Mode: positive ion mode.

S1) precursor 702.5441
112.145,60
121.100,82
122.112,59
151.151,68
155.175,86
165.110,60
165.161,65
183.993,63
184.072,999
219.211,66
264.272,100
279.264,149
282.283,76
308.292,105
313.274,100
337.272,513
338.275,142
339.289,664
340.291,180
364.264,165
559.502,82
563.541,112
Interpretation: Composition C39H77NO7P+; not identified further. Likely class: Glycerophospholipids. (p = 0.99). tR 9.4 min.

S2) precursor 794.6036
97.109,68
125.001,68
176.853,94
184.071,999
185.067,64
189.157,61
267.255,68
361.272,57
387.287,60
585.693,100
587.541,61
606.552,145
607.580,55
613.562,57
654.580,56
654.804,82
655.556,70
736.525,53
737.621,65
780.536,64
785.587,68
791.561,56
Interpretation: Level 3: PC O-38:5 | C46H84NO7P | [M+H]+. tR 10.5 min.

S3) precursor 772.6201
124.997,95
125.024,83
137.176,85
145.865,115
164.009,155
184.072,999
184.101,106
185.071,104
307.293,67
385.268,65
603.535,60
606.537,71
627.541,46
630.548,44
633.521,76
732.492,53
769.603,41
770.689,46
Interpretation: Level 3: PC O-36:2 | C44H86NO7P | [M+H]+. tR 10.6 min.

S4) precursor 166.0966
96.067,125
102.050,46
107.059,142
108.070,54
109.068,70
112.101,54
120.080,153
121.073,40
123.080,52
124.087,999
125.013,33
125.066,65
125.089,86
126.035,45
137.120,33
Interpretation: Likely formula C8H11N3O ([M+H]+, ion C8H12N3O+). (p = 0.93). tR 11.2 min.

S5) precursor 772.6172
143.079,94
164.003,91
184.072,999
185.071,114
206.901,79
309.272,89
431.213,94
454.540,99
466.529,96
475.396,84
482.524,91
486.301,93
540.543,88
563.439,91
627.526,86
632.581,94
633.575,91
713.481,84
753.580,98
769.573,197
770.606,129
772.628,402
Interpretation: Level 3: PC O-36:2 | C44H86NO7P | [M+H]+. tR 11.5 min.

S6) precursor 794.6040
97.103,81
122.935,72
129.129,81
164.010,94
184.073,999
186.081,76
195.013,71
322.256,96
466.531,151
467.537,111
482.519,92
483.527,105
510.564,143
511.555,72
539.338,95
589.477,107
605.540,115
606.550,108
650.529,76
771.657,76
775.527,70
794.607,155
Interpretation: Fragment formulas: 510.564 C34H72NO+, 466.531 C32H68N+, 184.073 C5H15NO4P+. ether phosphatidylcholine; PC O-38:5; C46H84NO7P; [M+H]+. tR 11.6 min.

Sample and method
Source given for the study: Pseudomonas aeruginosa group
MS platform: maXis
Sample metadata: health: cystic fibrosis; material: sputum (uncultured)
Data set: WinCF pH Experiments
Keywords: cystic fibrosis
Repository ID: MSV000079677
